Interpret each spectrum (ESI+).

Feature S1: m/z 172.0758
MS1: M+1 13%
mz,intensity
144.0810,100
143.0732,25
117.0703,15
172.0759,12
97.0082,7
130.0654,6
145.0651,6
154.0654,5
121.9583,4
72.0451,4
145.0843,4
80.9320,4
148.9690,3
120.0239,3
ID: Composition C11H10NO+; not identified further. Observed at 405 s. CE 55.
Chance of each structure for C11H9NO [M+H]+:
  2-(1H-indol-3-yl)prop-2-enal, C=C(C=O)c1c[nH]c2ccccc12 (34%)
  none of these (66%)
Annotated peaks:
  172.0759 C11H10NO+ (precursor)
  154.0654 C11H8N+ loss of H2O
  145.0651 C10H9O+ loss of HCN
  144.0810 C10H10N+ loss of CO
  143.0732 C10H9N+•
  130.0654 C9H8N+ loss of C2H2O
  117.0703 C9H9+ loss of C2HNO
  72.0451 C3H6NO+

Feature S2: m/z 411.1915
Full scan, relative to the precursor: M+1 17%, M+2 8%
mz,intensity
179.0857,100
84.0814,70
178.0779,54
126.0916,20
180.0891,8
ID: C23H27N2O5+; most likely C23H26N2O5 as [M+H]+. No structure assigned. Observed at 447 s. CE 55.
Chance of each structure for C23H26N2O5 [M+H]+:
  CC(=O)NCCCCC(NC(=O)OCC1c2ccccc2-c2ccccc21)C(=O)O (26%)
  CC(=O)NC(CCCCNC(=O)OCC1c2ccccc2-c2ccccc21)C(=O)O (in silico) (9%)
  none of these (65%)
Annotated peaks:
  179.0857 C14H11+
  178.0779 C14H10+•
  126.0916 C7H12NO+
  84.0814 C5H10N+

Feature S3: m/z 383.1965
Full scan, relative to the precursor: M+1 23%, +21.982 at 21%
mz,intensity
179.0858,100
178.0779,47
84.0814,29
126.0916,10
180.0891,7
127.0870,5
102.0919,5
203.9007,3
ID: C22H27N2O4+; most likely C22H26N2O4 as [M+H]+. No structure assigned. Observed at 439 s. CE 55.
Annotated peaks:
  179.0858 C14H11+
  178.0779 C14H10+•
  127.0870 C6H11N2O+
  126.0916 C7H12NO+
  102.0919 C5H12NO+
  84.0814 C5H10N+

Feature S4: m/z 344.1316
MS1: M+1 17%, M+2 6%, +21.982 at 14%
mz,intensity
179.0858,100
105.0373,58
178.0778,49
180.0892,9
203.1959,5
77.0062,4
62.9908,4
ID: Composition C19H22NO3S+; not identified further. Likely class: Fluorenes. Observed at 450 s. CE 55.
Annotated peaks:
  179.0858 C14H11+
  178.0778 C14H10+•
  105.0373 C4H9OS+
  77.0062 C2H5OS+

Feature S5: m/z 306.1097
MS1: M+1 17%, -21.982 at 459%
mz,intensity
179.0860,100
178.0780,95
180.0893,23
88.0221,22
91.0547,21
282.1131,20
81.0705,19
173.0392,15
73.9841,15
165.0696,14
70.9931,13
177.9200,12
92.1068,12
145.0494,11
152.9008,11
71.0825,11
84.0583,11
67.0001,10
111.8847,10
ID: Composition C17H17NNaO3+; not identified further. This ion alone may not settle the call. Observed at 462 s. CE 55.
Annotated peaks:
  282.1131 C17H16NO3+ loss of HNa
  179.0860 C14H11+
  178.0780 C14H10+•
  91.0547 C7H7+
  81.0705 C6H9+

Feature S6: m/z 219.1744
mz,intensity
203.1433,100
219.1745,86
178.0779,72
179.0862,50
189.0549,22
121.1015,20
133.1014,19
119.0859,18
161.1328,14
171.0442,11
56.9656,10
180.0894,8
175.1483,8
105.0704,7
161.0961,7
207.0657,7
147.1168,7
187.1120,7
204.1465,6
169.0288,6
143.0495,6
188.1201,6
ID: Composition C15H23O+; not identified further. Observed at 414 s. CE 55.
Annotated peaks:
  219.1745 C15H23O+ (precursor)
  203.1433 C14H19O+ loss of CH4
  175.1483 C13H19+ loss of C2H4O
  161.1328 C12H17+ loss of C3H6O
  161.0961 C11H13O+ loss of C4H10
  147.1168 C11H15+ loss of C4H8O
  133.1014 C10H13+ loss of C5H10O
  121.1015 C9H13+ loss of C6H10O
  119.0859 C9H11+
  105.0704 C8H9+

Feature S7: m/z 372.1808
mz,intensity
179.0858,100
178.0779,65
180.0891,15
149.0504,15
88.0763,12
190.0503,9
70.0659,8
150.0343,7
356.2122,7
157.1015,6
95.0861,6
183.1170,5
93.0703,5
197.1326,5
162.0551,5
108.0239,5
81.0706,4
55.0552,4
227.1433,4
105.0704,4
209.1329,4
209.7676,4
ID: Composition C21H26NO5+; not identified further. Observed at 448 s. CE 55.
Annotated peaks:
  227.1433 C16H19O+
  197.1326 C15H17+
  190.0503 C10H8NO3+
  183.1170 C14H15+
  179.0858 C14H11+
  178.0779 C14H10+•
  162.0551 C9H8NO2+
  157.1015 C12H13+
  105.0704 C8H9+
  95.0861 C7H11+
  93.0703 C7H9+
  88.0763 C4H10NO+
  81.0706 C6H9+
  70.0659 C4H8N+
  55.0552 C4H7+

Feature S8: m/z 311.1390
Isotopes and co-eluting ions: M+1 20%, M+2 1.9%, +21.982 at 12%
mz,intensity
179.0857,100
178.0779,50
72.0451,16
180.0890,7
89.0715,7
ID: C18H19N2O3+; most likely C18H18N2O3 as [M+H]+. No structure assigned. Likely class: Fluorenes. Observed at 439 s. CE 55.
Chance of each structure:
  9H-fluoren-9-ylmethyl N-(3-amino-3-oxopropyl)carbamate, NC(=O)CCNC(=O)OCC1c2ccccc2-c2ccccc21 as [M+H]+ (in silico) (14%)
  9H-fluoren-9-ylmethyl 3-oxoazetidine-1-carboxylate, O=C1CN(C(=O)OCC2c3ccccc3-c3ccccc32)C1 as [M+NH4]+ (5%)
  none of these (81%)
Annotated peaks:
  179.0857 C14H11+
  178.0779 C14H10+•
  89.0715 C3H9N2O+
  72.0451 C3H6NO+

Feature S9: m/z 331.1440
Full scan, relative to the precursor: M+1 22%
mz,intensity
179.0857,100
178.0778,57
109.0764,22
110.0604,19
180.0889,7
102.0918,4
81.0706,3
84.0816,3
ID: C21H19N2O2+; most likely C21H18N2O2 as [M+H]+. No structure assigned. Observed at 443 s. CE 55.
Chance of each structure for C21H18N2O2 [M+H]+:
  9H-fluoren-9-ylmethyl N-(pyridin-2-ylmethyl)carbamate, O=C(NCc1ccccn1)OCC1c2ccccc2-c2ccccc21 (48%)
  none of these (52%)
Annotated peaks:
  179.0857 C14H11+
  178.0778 C14H10+•
  110.0604 C6H8NO+
  109.0764 C6H9N2+

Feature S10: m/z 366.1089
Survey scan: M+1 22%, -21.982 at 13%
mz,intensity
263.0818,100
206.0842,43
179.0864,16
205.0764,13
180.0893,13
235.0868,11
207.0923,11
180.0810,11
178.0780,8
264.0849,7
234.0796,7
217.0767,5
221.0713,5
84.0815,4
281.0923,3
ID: C19H16N3O5+; most likely C19H15N3O5 as [M+H]+. No structure assigned. Observed at 390 s. CE 55.
Chance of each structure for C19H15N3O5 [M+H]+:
  O=C(O)CNC(=O)c1cc2c([nH]c3ccccc32)c(-c2ccc(CO)o2)n1 (in silico) (15%)
  none of these (85%)
Annotated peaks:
  263.0818 C16H11N2O2+
  235.0868 C15H11N2O+
  221.0713 C14H9N2O+
  217.0767 C15H9N2+
  207.0923 C14H11N2+
  206.0842 C14H10N2+•
  205.0764 C14H9N2+
  180.0810 C13H10N+
  179.0864 C14H11+

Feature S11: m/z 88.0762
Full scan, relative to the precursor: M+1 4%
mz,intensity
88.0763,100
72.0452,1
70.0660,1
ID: Composition C4H10NO+; not identified further. Observed at 445 s. CE 55.
Chance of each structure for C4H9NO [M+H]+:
  Dimethylacetamide, CC(=O)N(C)C (14%)
  Butyramide, CCCC(N)=O (9%)
  Isobutyramide, CC(C)C(N)=O (8%)
  2-amino-2-methylcyclopropan-1-ol, CC1(N)CC1O (6%)
  4-iminobutan-2-ol, CC(O)CC=N (5%)
  none of these (58%)
Annotated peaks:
  88.0763 C4H10NO+ (precursor)
  72.0452 C3H6NO+ loss of CH4
  70.0660 C4H8N+ loss of H2O

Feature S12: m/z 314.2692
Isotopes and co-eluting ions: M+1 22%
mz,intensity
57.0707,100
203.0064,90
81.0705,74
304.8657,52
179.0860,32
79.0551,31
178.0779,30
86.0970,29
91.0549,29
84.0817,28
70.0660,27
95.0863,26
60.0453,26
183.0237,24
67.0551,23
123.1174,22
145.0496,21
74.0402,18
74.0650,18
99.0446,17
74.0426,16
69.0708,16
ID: Composition C18H36NO3+; not identified further. Observed at 408 s. CE 55.
Annotated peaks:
  123.1174 C9H15+
  99.0446 C5H7O2+
  95.0863 C7H11+
  91.0549 C7H7+
  81.0705 C6H9+
  79.0551 C6H7+
  69.0708 C5H9+
  67.0551 C5H7+
  57.0707 C4H9+

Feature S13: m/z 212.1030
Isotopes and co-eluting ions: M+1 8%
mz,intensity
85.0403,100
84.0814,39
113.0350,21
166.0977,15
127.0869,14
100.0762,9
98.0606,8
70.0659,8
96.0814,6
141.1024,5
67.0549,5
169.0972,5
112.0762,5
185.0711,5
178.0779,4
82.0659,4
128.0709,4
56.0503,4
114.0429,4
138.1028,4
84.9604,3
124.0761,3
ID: Composition C9H14N3O3+; not identified further. Observed at 434 s. CE 55.
Annotated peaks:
  169.0972 C8H13N2O2+ loss of HNCO
  166.0977 C8H12N3O+ loss of CH2O2
  141.1024 C7H13N2O+ loss of C2HNO2
  127.0869 C6H11N2O+ loss of C3H3NO2
  113.0350 C4H5N2O2+ loss of C5H9NO
  112.0762 C6H10NO+
  100.0762 C5H10NO+
  98.0606 C5H8NO+
  96.0814 C6H10N+
  85.0403 C3H5N2O+
  84.0814 C5H10N+
  82.0659 C5H8N+
  70.0659 C4H8N+
  67.0549 C5H7+

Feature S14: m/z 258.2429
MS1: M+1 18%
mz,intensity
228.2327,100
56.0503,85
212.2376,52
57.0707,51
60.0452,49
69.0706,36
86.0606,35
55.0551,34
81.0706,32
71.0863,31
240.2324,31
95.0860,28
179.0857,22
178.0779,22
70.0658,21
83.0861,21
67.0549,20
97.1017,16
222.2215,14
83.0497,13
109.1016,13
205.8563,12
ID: Composition C15H32NO2+; not identified further. Observed at 423 s. CE 55.
Annotated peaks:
  240.2324 C15H30NO+ loss of H2O
  228.2327 C14H30NO+ loss of CH2O
  212.2376 C14H30N+ loss of CH2O2
  109.1016 C8H13+
  97.1017 C7H13+
  95.0860 C7H11+
  86.0606 C4H8NO+
  83.0861 C6H11+
  83.0497 C5H7O+
  81.0706 C6H9+
  71.0863 C5H11+
  70.0658 C4H8N+
  69.0706 C5H9+
  67.0549 C5H7+
  60.0452 C2H6NO+
  57.0707 C4H9+
  56.0503 C3H6N+
  55.0551 C4H7+

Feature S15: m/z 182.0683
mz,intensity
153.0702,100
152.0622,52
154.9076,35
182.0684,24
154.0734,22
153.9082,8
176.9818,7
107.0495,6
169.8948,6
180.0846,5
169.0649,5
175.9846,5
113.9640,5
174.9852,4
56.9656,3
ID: Not annotated. Observed at 395 s. CE 55.

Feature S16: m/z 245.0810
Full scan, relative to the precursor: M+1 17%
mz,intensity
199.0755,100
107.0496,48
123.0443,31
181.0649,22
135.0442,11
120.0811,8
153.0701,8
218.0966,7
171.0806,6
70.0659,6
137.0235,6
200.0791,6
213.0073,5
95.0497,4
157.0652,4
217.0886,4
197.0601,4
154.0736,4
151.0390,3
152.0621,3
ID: C14H13O4+; most likely C14H12O4 as [M+H]+. No structure assigned. Likely class: Stilbenes. Observed at 394 s. CE 55.
Chance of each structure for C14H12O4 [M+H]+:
  O=C(Cc1ccc(O)cc1)c1ccc(O)cc1O (38%)
  none of these (62%)
Annotated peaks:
  199.0755 C13H11O2+ loss of CH2O2
  181.0649 C13H9O+ loss of CH2O2 + H2O
  171.0806 C12H11O+ loss of C2H2O3
  153.0701 C12H9+ loss of C2H4O4
  137.0235 C7H5O3+
  135.0442 C8H7O2+
  123.0443 C7H7O2+
  107.0496 C7H7O+
  95.0497 C6H7O+

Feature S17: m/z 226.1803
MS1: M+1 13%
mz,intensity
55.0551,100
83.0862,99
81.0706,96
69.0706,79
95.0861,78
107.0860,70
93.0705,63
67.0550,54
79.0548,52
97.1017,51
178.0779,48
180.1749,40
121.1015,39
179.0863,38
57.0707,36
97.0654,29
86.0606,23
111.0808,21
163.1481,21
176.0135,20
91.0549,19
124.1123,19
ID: Composition C13H24NO2+; not identified further. Observed at 417 s. CE 55.
Annotated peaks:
  180.1749 C12H22N+ loss of CH2O2
  163.1481 C12H19+ loss of CH5NO2
  124.1123 C8H14N+
  121.1015 C9H13+
  111.0808 C7H11O+
  107.0860 C8H11+
  97.1017 C7H13+
  97.0654 C6H9O+
  95.0861 C7H11+
  93.0705 C7H9+
  91.0549 C7H7+
  86.0606 C4H8NO+
  83.0862 C6H11+
  81.0706 C6H9+
  79.0548 C6H7+
  69.0706 C5H9+
  67.0550 C5H7+
  57.0707 C4H9+
  55.0551 C4H7+

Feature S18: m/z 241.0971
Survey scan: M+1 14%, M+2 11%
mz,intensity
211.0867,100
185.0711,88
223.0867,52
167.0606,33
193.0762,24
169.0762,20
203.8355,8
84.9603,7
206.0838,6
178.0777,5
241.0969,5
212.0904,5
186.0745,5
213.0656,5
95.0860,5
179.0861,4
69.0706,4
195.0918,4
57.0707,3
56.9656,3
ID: C14H13N2O2+; most likely C14H12N2O2 as [M+H]+. No structure assigned. Observed at 404 s. CE 55.
Chance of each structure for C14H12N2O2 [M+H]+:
  3-hydroxy-1-(9H-pyrido[3,4-b]indol-1-yl)propan-1-one, O=C(CCO)c1nccc2c1[nH]c1ccccc12 (in silico) (18%)
  none of these (82%)
Annotated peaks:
  241.0969 C14H13N2O2+ (precursor)
  223.0867 C14H11N2O+ loss of H2O
  211.0867 C13H11N2O+ loss of CH2O
  193.0762 C13H9N2+ loss of CH4O2
  185.0711 C11H9N2O+ loss of C3H4O
  169.0762 C11H9N2+ loss of C3H4O2
  167.0606 C11H7N2+ loss of C3H6O2

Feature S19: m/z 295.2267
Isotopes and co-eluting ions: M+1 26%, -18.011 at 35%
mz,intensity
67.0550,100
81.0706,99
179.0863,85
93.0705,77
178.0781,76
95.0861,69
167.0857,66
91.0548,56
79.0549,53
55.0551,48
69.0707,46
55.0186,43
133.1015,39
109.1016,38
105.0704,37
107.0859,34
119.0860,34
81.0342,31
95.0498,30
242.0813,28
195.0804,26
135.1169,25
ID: Composition C18H31O3+; not identified further. Observed at 419 s. CE 55.
Annotated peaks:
  135.1169 C10H15+
  133.1015 C10H13+
  119.0860 C9H11+
  109.1016 C8H13+
  107.0859 C8H11+
  105.0704 C8H9+
  95.0861 C7H11+
  95.0498 C6H7O+
  93.0705 C7H9+
  91.0548 C7H7+
  81.0706 C6H9+
  81.0342 C5H5O+
  79.0549 C6H7+
  69.0707 C5H9+
  67.0550 C5H7+
  55.0551 C4H7+
  55.0186 C3H3O+

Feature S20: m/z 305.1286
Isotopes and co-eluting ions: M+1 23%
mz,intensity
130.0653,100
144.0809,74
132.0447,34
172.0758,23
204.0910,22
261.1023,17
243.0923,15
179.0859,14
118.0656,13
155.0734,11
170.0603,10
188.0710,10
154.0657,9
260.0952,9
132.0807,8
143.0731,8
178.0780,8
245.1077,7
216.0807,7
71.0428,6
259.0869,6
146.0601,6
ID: C19H17N2O2+; most likely C19H16N2O2 as [M+H]+. No structure assigned. Observed at 403 s. CE 55.
Annotated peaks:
  259.0869 C17H11N2O+ loss of C2H6O
  245.1077 C17H13N2+ loss of C2H4O2
  243.0923 C17H11N2+ loss of C2H6O2
  204.0910 C11H12N2O2+•
  188.0710 C11H10NO2+
  179.0859 C14H11+
  172.0758 C11H10NO+
  170.0603 C11H8NO+
  155.0734 C11H9N+•
  154.0657 C11H8N+
  146.0601 C9H8NO+
  144.0809 C10H10N+
  132.0807 C9H10N+
  132.0447 C8H6NO+
  130.0653 C9H8N+
  118.0656 C8H8N+

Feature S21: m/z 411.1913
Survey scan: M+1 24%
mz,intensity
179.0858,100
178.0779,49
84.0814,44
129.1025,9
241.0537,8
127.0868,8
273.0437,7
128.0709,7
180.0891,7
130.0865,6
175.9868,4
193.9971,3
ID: C23H27N2O5+; most likely C23H26N2O5 as [M+H]+. No structure assigned. Observed at 468 s. CE 55.
Chance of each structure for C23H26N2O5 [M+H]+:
  CC(=O)NCCCCC(NC(=O)OCC1c2ccccc2-c2ccccc21)C(=O)O (26%)
  CC(=O)NC(CCCCNC(=O)OCC1c2ccccc2-c2ccccc21)C(=O)O (in silico) (9%)
  none of these (65%)
Annotated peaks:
  179.0858 C14H11+
  178.0779 C14H10+•
  130.0865 C6H12NO2+
  129.1025 C6H13N2O+
  128.0709 C6H10NO2+
  127.0868 C6H11N2O+
  84.0814 C5H10N+

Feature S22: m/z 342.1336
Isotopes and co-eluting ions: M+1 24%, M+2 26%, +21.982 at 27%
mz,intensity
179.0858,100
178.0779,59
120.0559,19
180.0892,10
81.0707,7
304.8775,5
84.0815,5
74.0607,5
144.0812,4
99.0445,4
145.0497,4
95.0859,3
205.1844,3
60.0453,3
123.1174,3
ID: Composition C19H20NO5+; not identified further. Observed at 458 s. CE 55.
Annotated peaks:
  179.0858 C14H11+
  178.0779 C14H10+•
  144.0812 C10H10N+
  84.0815 C5H10N+
  81.0707 C6H9+
  74.0607 C3H8NO+

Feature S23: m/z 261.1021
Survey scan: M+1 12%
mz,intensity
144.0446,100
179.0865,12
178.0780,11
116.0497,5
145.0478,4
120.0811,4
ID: C17H13N2O+; most likely C17H12N2O as [M+H]+. No structure assigned. Observed at 442 s. CE 55.
Annotated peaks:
  179.0865 C14H11+ loss of C3H2N2O
  178.0780 C14H10+•
  144.0446 C9H6NO+
  116.0497 C8H6N+

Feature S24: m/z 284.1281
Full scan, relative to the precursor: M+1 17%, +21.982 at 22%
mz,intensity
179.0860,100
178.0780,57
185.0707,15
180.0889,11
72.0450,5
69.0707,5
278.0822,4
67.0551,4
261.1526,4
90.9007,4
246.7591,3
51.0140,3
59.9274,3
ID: Composition C17H18NO3+; not identified further. Observed at 464 s. CE 55.
Annotated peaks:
  179.0860 C14H11+
  178.0780 C14H10+•
  69.0707 C5H9+

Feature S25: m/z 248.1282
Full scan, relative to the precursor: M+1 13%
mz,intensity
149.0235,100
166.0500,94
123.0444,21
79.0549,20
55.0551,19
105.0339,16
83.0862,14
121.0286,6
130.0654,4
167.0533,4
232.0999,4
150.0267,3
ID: C14H18NO3+; most likely C14H17NO3 as [M+H]+. No structure assigned. Likely class: Benzene and substituted derivatives. Observed at 412 s. CE 55.
Annotated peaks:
  166.0500 C8H8NO3+ loss of C6H10
  149.0235 C8H5O3+ loss of C6H13N
  130.0654 C9H8N+
  123.0444 C7H7O2+
  121.0286 C7H5O2+
  105.0339 C7H5O+
  83.0862 C6H11+
  79.0549 C6H7+
  55.0551 C4H7+

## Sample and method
Organism or sample type: Bacteroides fragilis
Mass spectrometer: Thermo Q-Exactive HF
Preparation in this study: Microbial cells quenched; polyamines Fmoc-derivatized and run on C18 LC-HRMS (positive); polar extracts (MTBE/water) run on ZIC-pHILIC, Q-Exactive HF, 24 h 13C-inulin incubation.
Study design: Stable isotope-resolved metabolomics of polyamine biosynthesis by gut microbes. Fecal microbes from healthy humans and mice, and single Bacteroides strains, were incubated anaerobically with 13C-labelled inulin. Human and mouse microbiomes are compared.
Strain: ATCC 25285
Time: 24 h
Material: microbial cells
Method: Fmoc-derivatization-LC-HRMS
Treatment: 13C-labelled inulin tracer
Title: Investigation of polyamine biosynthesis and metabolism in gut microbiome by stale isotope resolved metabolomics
